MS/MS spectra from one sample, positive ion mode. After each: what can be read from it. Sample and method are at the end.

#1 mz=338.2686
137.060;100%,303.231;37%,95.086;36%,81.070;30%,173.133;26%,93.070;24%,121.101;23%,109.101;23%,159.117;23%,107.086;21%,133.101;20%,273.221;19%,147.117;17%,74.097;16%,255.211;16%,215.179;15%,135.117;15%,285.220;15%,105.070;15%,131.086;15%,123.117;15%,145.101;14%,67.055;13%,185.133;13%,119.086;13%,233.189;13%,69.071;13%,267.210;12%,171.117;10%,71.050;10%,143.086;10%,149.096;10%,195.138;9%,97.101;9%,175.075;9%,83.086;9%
Ion C20H36NO3+, likely [M+NH4]+ of C20H32O3; structure open. tR 6.0 min.
Peak formulas, by exact mass: 67.055 C5H7+ | 69.071 C5H9+ | 71.050 C4H7O+ | 81.070 C6H9+ | 83.086 C6H11+ | 93.070 C7H9+ | 95.086 C7H11+ | 97.101 C7H13+ | 105.070 C8H9+ | 107.086 C8H11+ | 109.101 C8H13+ | 119.086 C9H11+ | 137.060 C8H9O2+ | 143.086 C11H11+ | 149.096 C10H13O+ | 171.117 C13H15+ | 173.133 C13H17+ | 175.075 C11H11O2+ | 185.133 C14H17+ | 195.138 C12H19O2+ | 233.189 C16H25O+ | 255.211 C19H27+ loss of CH9NO3 | 273.221 C19H29O+ loss of CH7NO2 | 303.231 C20H31O2+ loss of H2O + NH3

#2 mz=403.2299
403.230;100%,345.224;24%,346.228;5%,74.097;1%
Ion C18H36NaO8+, likely [M+Na]+ of C18H36O8; structure open. Likely class: Carboxylic acids and derivatives. tR 6.0 min.
Candidates for C18H36O8 [M+Na]+, with the chance of each: CCCCCCOCCOCCOCCOCCOCCOCC(=O)O (49%) | other (51%)
Peak formulas, by exact mass: 345.224 C16H34NaO6+ loss of C2H2O2 | 403.230 precursor

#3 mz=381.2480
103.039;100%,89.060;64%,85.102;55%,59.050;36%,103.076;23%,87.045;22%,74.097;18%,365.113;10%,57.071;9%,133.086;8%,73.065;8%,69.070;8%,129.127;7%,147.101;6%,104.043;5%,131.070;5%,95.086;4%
Ion C18H37O8+, likely [M+H]+ of C18H36O8; structure open. tR 6.0 min.
Candidates for C18H36O8 [M+H]+, with the chance of each: CCCCCCOCCOCCOCCOCCOCCOCC(=O)O (29%) | other (71%)
Peak formulas, by exact mass: 57.071 C4H9+ | 59.050 C3H7O+ | 69.070 C5H9+ | 73.065 C4H9O+ | 85.102 C6H13+ | 87.045 C4H7O2+ | 89.060 C4H9O2+ | 95.086 C7H11+ | 103.039 C4H7O3+ | 103.076 C5H11O2+ | 129.127 C8H17O+ | 131.070 C6H11O3+ | 147.101 C7H15O3+

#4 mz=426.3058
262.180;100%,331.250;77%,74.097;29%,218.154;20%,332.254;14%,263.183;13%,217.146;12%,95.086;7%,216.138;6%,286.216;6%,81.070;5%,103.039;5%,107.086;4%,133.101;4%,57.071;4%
Unknown. tR 6.0 min.

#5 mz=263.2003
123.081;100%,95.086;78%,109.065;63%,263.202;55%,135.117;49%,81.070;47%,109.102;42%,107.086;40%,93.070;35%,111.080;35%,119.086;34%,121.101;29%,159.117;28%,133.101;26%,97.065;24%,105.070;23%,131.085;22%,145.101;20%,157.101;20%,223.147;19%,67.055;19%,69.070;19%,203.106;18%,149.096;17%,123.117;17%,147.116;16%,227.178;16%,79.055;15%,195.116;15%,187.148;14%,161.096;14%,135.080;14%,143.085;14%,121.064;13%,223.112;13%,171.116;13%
Ion C17H27O2+, likely [M+H]+ of C17H26O2; structure open. tR 6.0 min.
Candidates for C17H26O2 [M+H]+, with the chance of each: CC1(CO)CCCC2(C)C3CCC(=O)C=C3CCC12 (23%) | other (77%)
Peak formulas, by exact mass: 67.055 C5H7+ | 69.070 C5H9+ | 79.055 C6H7+ | 81.070 C6H9+ | 93.070 C7H9+ | 95.086 C7H11+ | 97.065 C6H9O+ | 105.070 C8H9+ | 107.086 C8H11+ | 109.065 C7H9O+ | 109.102 C8H13+ | 111.080 C7H11O+ | 119.086 C9H11+ | 121.064 C8H9O+ | 123.081 C8H11O+ | 135.080 C9H11O+ | 143.085 C11H11+ | 149.096 C10H13O+ | 161.096 C11H13O+ | 187.148 C14H19+ loss of C3H8O2 | 263.202 precursor

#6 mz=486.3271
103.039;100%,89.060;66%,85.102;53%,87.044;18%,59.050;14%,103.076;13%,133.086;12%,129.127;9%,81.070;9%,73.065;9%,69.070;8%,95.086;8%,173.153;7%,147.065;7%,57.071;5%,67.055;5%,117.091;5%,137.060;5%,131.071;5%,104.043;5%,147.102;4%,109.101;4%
Ion C22H48NO10+, likely [M+NH4]+ of C22H44O10; structure open. tR 6.1 min.
Candidates for C22H44O10 [M+NH4]+, with the chance of each: CCCCCCOCCOCCOCCOCCOCCOCCOCCOCC(=O)O (45%) | other (55%)
Peak formulas, by exact mass: 57.071 C4H9+ | 59.050 C3H7O+ | 67.055 C5H7+ | 69.070 C5H9+ | 73.065 C4H9O+ | 81.070 C6H9+ | 85.102 C6H13+ | 87.044 C4H7O2+ | 89.060 C4H9O2+ | 95.086 C7H11+ | 103.039 C4H7O3+ | 103.076 C5H11O2+ | 109.101 C8H13+ | 117.091 C6H13O2+ | 129.127 C8H17O+ | 131.071 C6H11O3+ | 137.060 C8H9O2+ | 147.065 C6H11O4+ | 147.102 C7H15O3+ | 173.153 C10H21O2+

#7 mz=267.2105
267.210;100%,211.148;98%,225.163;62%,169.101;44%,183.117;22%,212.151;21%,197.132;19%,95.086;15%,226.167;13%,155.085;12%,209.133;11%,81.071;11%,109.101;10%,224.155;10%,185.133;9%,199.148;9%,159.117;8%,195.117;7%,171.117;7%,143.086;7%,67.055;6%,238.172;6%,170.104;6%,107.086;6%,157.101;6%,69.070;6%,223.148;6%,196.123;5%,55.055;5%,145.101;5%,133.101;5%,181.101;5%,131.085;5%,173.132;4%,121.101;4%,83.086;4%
The ion is C20H27+. tR 6.1 min.
Peak formulas, by exact mass: 55.055 C4H7+ | 67.055 C5H7+ | 69.070 C5H9+ | 81.071 C6H9+ | 83.086 C6H11+ | 95.086 C7H11+ | 107.086 C8H11+ | 109.101 C8H13+ | 143.086 C11H11+ | 155.085 C12H11+ | 157.101 C12H13+ | 169.101 C13H13+ loss of C7H14 | 171.117 C13H15+ loss of C7H12 | 173.132 C13H17+ loss of C7H10 | 181.101 C14H13+ loss of C6H14 | 183.117 C14H15+ loss of C6H12 | 185.133 C14H17+ loss of C6H10 | 195.117 C15H15+ loss of C5H12 | 197.132 C15H17+ loss of C5H10 | 199.148 C15H19+ loss of C5H8 | 209.133 C16H17+ loss of C4H10 | 211.148 C16H19+ loss of C4H8 | 223.148 C17H19+ loss of C3H8 | 225.163 C17H21+ loss of C3H6 | 267.210 precursor

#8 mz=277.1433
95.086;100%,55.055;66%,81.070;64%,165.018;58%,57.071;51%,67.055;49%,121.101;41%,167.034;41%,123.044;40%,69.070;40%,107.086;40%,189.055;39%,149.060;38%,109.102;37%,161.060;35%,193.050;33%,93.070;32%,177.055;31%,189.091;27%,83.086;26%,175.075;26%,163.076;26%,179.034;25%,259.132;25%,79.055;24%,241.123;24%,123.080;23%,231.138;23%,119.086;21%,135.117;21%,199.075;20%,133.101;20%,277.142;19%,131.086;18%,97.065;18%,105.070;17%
The ion is C16H21O4+. tR 6.1 min.
Peak formulas, by exact mass: 55.055 C4H7+ | 57.071 C4H9+ | 67.055 C5H7+ | 69.070 C5H9+ | 79.055 C6H7+ | 81.070 C6H9+ | 83.086 C6H11+ | 93.070 C7H9+ | 95.086 C7H11+ | 97.065 C6H9O+ | 105.070 C8H9+ | 107.086 C8H11+ | 109.102 C8H13+ | 119.086 C9H11+ | 123.044 C7H7O2+ | 123.080 C8H11O+ | 149.060 C9H9O2+ | 161.060 C10H9O2+ | 163.076 C10H11O2+ | 165.018 C8H5O4+ | 167.034 C8H7O4+ | 175.075 C11H11O2+ | 177.055 C10H9O3+ | 179.034 C9H7O4+ loss of C7H14 | 189.055 C11H9O3+ loss of C5H12O | 189.091 C12H13O2+ loss of C4H8O2 | 193.050 C10H9O4+ loss of C6H12 | 199.075 C13H11O2+ loss of C3H10O2 | 231.138 C15H19O2+ loss of CH2O2 | 241.123 C16H17O2+ loss of 2 H2O | 277.142 precursor

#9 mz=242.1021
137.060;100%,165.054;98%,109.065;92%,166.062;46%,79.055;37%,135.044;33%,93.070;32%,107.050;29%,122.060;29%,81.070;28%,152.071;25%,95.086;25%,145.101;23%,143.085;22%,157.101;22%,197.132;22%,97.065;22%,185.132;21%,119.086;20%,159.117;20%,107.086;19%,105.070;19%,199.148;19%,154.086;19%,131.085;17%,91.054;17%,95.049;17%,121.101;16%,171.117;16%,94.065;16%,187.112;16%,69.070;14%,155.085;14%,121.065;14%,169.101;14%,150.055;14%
The ion is C11H16NO5+. tR 6.1 min.
Peak formulas, by exact mass: 69.070 C5H9+ | 79.055 C6H7+ | 81.070 C6H9+ | 91.054 C7H7+ | 93.070 C7H9+ | 94.065 C6H8N+ | 95.049 C6H7O+ | 95.086 C7H11+ | 97.065 C6H9O+ | 105.070 C8H9+ | 107.050 C7H7O+ | 107.086 C8H11+ | 109.065 C7H9O+ | 119.086 C9H11+ | 121.065 C8H9O+ | 122.060 C7H8NO+ | 135.044 C8H7O2+ | 137.060 C8H9O2+ | 150.055 C8H8NO2+ loss of C3H8O3 | 152.071 C8H10NO2+ loss of C3H6O3 | 154.086 C8H12NO2+ loss of C3H4O3 | 165.054 C9H9O3+ loss of C2H7NO2 | 166.062 C9H10O3+•

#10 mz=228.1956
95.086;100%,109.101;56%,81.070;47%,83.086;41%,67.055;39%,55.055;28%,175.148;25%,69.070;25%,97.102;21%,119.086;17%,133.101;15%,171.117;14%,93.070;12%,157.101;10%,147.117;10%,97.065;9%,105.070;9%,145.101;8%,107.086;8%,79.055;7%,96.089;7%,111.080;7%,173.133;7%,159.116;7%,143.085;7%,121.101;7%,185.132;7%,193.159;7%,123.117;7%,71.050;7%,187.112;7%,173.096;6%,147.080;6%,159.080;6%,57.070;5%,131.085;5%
The ion is C13H26NO2+. tR 6.2 min.
Peak formulas, by exact mass: 55.055 C4H7+ | 57.070 C4H9+ | 67.055 C5H7+ | 69.070 C5H9+ | 71.050 C4H7O+ | 79.055 C6H7+ | 81.070 C6H9+ | 83.086 C6H11+ | 93.070 C7H9+ | 95.086 C7H11+ | 97.065 C6H9O+ | 97.102 C7H13+ | 105.070 C8H9+ | 107.086 C8H11+ | 109.101 C8H13+ | 111.080 C7H11O+ | 119.086 C9H11+ | 175.148 C13H19+ loss of 2 H2O + NH3 | 193.159 C13H21O+ loss of H2O + NH3

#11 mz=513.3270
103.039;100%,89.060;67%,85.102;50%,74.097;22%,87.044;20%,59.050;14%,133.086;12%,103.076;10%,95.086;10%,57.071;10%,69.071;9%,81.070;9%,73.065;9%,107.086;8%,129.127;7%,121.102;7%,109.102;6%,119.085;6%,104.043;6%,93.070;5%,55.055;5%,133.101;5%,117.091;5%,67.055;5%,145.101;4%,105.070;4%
The ion is C24H49O11+. This ion alone may not settle the call. tR 6.2 min.
Peak formulas, by exact mass: 55.055 C4H7+ | 57.071 C4H9+ | 59.050 C3H7O+ | 67.055 C5H7+ | 69.071 C5H9+ | 73.065 C4H9O+ | 81.070 C6H9+ | 85.102 C6H13+ | 87.044 C4H7O2+ | 89.060 C4H9O2+ | 93.070 C7H9+ | 95.086 C7H11+ | 103.039 C4H7O3+ | 103.076 C5H11O2+ | 105.070 C8H9+ | 107.086 C8H11+ | 109.102 C8H13+ | 117.091 C6H13O2+ | 119.085 C9H11+ | 129.127 C8H17O+

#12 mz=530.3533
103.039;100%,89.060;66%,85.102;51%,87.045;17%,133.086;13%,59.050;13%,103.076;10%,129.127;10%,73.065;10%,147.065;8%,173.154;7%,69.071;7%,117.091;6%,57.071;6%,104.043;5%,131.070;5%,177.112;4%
Ion C24H52NO11+, likely [M+NH4]+ of C24H48O11; structure open. Likely class: Carboxylic acids and derivatives. tR 6.2 min.
Candidates for C24H48O11 [M+NH4]+, with the chance of each: CCCCCCOCCOCCOCCOCCOCCOCCOCCOCCOCC(=O)O (43%) | other (57%)
Peak formulas, by exact mass: 57.071 C4H9+ | 59.050 C3H7O+ | 69.071 C5H9+ | 73.065 C4H9O+ | 85.102 C6H13+ | 87.045 C4H7O2+ | 89.060 C4H9O2+ | 103.039 C4H7O3+ | 103.076 C5H11O2+ | 117.091 C6H13O2+ | 129.127 C8H17O+ | 131.070 C6H11O3+ | 147.065 C6H11O4+ | 173.154 C10H21O2+ | 177.112 C8H17O4+

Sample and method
Source given for the study: environmental samples
Acquired on: Q Exactive HF
Preparation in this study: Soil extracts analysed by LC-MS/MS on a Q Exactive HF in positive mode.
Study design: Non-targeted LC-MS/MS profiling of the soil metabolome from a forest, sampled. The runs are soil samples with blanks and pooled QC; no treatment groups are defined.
Method: positive mode LC-MS/MS, Q Exactive HF
Material: forest soil
Setting: forest
Data set: Tuebingen Forest Soil Meta-Metabolome
Keywords: Soil, Meta-Metabolome
MassIVE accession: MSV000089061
